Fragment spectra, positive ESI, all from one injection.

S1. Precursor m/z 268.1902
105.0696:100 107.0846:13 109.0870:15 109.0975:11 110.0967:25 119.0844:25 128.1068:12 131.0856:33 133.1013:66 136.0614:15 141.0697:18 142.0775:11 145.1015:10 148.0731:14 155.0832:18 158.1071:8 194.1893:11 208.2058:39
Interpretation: Ion formula C15H26NO3+; adduct and structure open. Confidence 0.93. RT = 504 s

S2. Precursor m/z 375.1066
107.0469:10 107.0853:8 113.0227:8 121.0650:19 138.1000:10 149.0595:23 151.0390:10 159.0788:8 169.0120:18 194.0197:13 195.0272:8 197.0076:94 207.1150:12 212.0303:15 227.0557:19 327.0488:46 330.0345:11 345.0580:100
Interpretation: Formula C19H18O8, ion [M+H]+. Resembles skullcapflavone II (COc1cccc(O)c1-c1cc(=O)c2c(O)c(OC)c(OC)c(OC)c2o1) but not peak for peak; possibly an isomer. RT = 509 s

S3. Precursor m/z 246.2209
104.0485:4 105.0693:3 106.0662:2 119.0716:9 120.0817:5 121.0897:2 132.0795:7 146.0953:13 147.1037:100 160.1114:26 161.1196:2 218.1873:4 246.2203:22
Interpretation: Likely formula C17H27N ([M+H]+, ion C17H28N+). Confidence 0.98. RT = 513 s.
Ranked candidates for C17H27N [M+H]+: 0.09 CCCCCCCCc1ccc2c(n1)CCCC2 (in silico); 0.08 1-octyl-5,6,7,8-tetrahydroisoquinoline, CCCCCCCCc1nccc2c1CCCC2; 0.83 other

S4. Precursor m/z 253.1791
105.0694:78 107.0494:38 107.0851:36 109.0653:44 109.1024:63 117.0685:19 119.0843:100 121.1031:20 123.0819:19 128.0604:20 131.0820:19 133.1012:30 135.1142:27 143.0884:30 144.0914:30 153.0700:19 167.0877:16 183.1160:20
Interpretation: Ion formula C15H25O3+; adduct and structure open. Confidence 1.00. RT = 538 s

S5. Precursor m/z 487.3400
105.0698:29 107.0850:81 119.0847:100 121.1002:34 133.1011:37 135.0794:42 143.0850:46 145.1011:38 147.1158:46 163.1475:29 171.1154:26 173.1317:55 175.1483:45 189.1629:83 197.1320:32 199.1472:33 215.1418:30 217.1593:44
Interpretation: Ion formula C30H47O5+; adduct and structure open. Class: Prenol lipids. Confidence 0.99. RT = 541 s

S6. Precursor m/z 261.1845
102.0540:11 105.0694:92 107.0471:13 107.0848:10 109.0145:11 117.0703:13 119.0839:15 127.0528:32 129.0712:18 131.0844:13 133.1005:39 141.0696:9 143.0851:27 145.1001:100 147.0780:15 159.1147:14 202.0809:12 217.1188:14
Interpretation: Ion formula C17H25O2+; adduct and structure open. Confidence 0.94. RT = 541 s

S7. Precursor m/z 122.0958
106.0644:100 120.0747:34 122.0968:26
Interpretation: Likely formula C8H11N ([M+H]+, ion C8H12N+). Confidence 0.92. RT = 543 s.
Ranked candidates for C8H11N [M+H]+: 0.11 2,4,6-Trimethylpyridine, Cc1cc(C)nc(C)c1; 0.03 2,4,5-trimethylpyridine, Cc1cc(C)c(C)cn1; 0.03 2,3,6-trimethylpyridine, Cc1ccc(C)c(C)n1; 0.03 2,3,4-trimethylpyridine, Cc1ccnc(C)c1C; 0.03 2,3,5-Trimethylpyridine, Cc1cnc(C)c(C)c1; 0.77 other

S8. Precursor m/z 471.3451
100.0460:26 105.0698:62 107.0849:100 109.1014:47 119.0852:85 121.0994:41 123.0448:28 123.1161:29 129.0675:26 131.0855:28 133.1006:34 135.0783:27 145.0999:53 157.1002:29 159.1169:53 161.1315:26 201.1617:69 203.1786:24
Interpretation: Likely formula C30H46O4 ([M+H]+, ion C30H47O4+). Confidence 0.85. RT = 547 s.
Ranked candidates for C30H46O4 [M+H]+: 0.45 enoxolone, CC1(C(=O)O)CCC2(C)CCC3(C)C(=CC(=O)C4C5(C)CCC(O)C(C)(C)C5CCC43C)C2C1; 0.06 11-Keto-beta-boswellic acid, CC1CCC2(C)CCC3(C)C(=CC(=O)C4C5(C)CCC(O)C(C)(C(=O)O)C5CCC43C)C2C1C; 0.04 Orbifomitellic acid, CC(C)=CCCC(C)C1CCC2(C)C3=C(CCC12C)C1(C)CCC(O)C(C)(C(=O)O)C1CC3=O (in silico); 0.03 CC(=O)C1=C2CCC3C4(C)CCC(O)C(C)(C)C4CCC3(C)C2(C)CCC12CCC(C)OC2=O; 0.42 other

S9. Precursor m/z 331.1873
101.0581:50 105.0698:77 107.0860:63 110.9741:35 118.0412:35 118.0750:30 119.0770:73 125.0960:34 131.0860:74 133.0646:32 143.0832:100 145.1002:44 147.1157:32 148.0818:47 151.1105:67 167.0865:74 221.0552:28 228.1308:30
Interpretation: Ion formula C18H28NaO4+; adduct and structure open. This ion alone may not settle the call. Confidence 0.95. RT = 562 s

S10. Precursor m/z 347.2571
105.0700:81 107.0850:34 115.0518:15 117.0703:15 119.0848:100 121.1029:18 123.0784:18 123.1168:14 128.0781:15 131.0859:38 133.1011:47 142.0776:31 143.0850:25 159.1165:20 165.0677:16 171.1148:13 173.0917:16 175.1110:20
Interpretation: Ion formula C22H35O3+; adduct and structure open. Confidence 0.91. RT = 566 s

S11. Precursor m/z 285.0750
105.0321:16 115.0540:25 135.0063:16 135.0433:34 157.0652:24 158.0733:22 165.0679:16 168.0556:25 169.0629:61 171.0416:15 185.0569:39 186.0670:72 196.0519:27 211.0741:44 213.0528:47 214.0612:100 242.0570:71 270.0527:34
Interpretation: Likely formula C16H12O5 ([M+H]+, ion C16H13O5+). Confidence 0.94. RT = 572 s

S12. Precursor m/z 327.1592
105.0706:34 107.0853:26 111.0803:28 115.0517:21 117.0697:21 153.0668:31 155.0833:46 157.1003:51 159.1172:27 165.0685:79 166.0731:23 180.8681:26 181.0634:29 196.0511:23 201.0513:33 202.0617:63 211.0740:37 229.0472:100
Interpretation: Likely formula C20H22O4 ([M+H]+, ion C20H23O4+). Confidence 0.92. RT = 603 s

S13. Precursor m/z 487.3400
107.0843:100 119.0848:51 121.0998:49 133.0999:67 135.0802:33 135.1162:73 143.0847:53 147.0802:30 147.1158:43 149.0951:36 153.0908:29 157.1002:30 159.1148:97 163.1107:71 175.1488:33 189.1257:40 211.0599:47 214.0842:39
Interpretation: Ion formula C30H47O5+; adduct and structure open. Confidence 0.97. RT = 620 s

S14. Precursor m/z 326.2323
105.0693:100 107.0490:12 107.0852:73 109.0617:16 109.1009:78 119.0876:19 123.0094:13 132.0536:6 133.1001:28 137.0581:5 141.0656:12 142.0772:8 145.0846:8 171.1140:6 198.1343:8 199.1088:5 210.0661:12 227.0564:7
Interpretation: Ion formula C18H32NO4+; adduct and structure open. Confidence 0.98. RT = 622 s

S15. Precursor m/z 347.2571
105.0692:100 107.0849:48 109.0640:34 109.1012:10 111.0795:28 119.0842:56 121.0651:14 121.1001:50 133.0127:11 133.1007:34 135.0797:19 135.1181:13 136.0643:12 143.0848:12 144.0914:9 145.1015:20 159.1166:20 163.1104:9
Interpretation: Ion formula C22H35O3+; adduct and structure open. Confidence 0.99. RT = 624 s

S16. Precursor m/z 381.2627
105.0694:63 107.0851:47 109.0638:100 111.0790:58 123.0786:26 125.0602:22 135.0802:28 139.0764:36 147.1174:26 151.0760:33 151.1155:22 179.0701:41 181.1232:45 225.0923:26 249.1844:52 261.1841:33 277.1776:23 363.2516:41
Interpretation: Ion formula C22H37O5+; adduct and structure open. Confidence 0.93. RT = 630 s

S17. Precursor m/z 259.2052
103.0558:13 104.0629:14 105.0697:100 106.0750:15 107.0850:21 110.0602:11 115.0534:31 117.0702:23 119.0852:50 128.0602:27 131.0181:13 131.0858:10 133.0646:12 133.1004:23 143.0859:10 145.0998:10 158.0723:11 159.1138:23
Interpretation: Ion formula C18H27O+; adduct and structure open. Confidence 1.00. RT = 634 s

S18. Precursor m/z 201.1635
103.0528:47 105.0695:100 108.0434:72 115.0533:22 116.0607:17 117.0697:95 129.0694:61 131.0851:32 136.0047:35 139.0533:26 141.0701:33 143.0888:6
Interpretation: Ion formula C15H21+; adduct and structure open. Confidence 0.94. RT = 657 s

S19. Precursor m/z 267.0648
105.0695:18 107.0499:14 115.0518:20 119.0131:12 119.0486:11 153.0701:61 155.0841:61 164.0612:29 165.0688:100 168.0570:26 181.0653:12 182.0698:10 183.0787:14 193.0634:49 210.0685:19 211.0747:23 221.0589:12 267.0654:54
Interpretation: Ion formula C16H11O4+; adduct and structure open. Confidence 0.99. RT = 660 s

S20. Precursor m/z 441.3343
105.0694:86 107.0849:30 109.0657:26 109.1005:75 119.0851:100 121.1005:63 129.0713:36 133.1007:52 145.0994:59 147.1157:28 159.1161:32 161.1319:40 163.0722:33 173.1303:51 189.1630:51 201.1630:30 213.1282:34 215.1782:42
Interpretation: Tentative composition C29H45O3+. This ion alone may not settle the call. Confidence 0.56. RT = 663 s

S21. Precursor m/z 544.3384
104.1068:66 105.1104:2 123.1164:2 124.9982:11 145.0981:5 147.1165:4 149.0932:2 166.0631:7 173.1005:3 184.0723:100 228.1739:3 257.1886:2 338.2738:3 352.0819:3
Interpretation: Fragments are those of a lysophosphatidylcholine. Mass fits LPC 20:4, C28H50NO7P, as [M+H]+. RT = 675 s

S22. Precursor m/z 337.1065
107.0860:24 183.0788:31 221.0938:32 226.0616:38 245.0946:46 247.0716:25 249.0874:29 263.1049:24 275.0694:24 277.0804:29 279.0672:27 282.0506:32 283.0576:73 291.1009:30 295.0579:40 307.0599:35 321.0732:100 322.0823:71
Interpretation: Ion formula C20H17O5+; adduct and structure open. Confidence 0.98. RT = 677 s.
Ranked candidates for C20H16O5 [M+H]+: 0.09 CC1(C)C=Cc2cc(-c3coc4cc(O)c(O)cc4c3=O)ccc2O1 (in silico); 0.05 CC1(C)C=Cc2cc(-c3coc4c(O)c(O)ccc4c3=O)ccc2O1 (in silico); 0.04 C=C(C)C1Cc2cc3c(cc2O1)C(=O)c1cc(O)c(C)c(O)c1C3=O; 0.82 other

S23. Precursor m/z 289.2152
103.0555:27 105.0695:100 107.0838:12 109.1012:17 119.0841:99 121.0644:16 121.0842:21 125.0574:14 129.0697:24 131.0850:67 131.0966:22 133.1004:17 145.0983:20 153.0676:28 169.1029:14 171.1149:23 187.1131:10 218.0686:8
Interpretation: Ion formula C19H29O2+; adduct and structure open. Class: Prenol lipids. Confidence 1.00. RT = 678 s.
Ranked candidates for C19H28O2 [M+H]+: 0.30 Dehydroepiandrosterone, CC12CCC3C(CC=C4CC(O)CCC43C)C1CCC2=O; 0.04 CC(C)=CCCC1(C)CCCC2(C)C(=O)C(C=O)=CCC12; 0.66 other

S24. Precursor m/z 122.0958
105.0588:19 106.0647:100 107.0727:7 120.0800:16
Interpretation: Likely formula C8H11N ([M+H]+, ion C8H12N+). Class: Pyridines and derivatives. Confidence 0.97. RT = 693 s.
Ranked candidates for C8H11N [M+H]+: 0.12 2,4,6-Trimethylpyridine, Cc1cc(C)nc(C)c1; 0.03 2,4,5-trimethylpyridine, Cc1cc(C)c(C)cn1; 0.03 2,3,6-trimethylpyridine, Cc1ccc(C)c(C)n1; 0.03 2,3,4-trimethylpyridine, Cc1ccnc(C)c1C; 0.03 2,3,5-Trimethylpyridine, Cc1cnc(C)c(C)c1; 0.76 other

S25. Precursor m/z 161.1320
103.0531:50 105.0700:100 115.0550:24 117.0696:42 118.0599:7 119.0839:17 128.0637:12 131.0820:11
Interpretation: Ion formula C12H17+; adduct and structure open. Confidence 1.00. RT = 697 s

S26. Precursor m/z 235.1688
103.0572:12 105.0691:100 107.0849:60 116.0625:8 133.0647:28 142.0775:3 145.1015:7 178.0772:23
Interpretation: Likely formula C15H22O2 ([M+H]+, ion C15H23O2+). Confidence 0.92. RT = 699 s

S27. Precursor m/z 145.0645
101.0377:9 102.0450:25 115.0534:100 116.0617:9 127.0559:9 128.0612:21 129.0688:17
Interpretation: Ion formula C10H9O+; adduct and structure open. Confidence 1.00. RT = 710 s

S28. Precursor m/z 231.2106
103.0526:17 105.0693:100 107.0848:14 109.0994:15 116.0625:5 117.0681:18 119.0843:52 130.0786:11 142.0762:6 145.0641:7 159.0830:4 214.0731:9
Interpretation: Ion formula C17H27+; adduct and structure open. Confidence 0.94. RT = 711 s

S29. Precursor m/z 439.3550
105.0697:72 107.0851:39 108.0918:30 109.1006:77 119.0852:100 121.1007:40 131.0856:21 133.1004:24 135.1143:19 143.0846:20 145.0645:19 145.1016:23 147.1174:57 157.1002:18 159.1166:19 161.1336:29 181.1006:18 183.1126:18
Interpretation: Ion formula C30H47O2+; adduct and structure open. Confidence 1.00. RT = 714 s

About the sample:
Source: Oldenlandia diffusa
Acquired on: 6545 Q-TOF LC/MS
Preparation in this study: 50% ethanol extract; LC-Q-TOF (Agilent 6545), positive ion mode, data-dependent acquisition.
Sample metadata: material: herbal medicine (traditional Chinese medicine) extract; extract: 50% ethanol
Data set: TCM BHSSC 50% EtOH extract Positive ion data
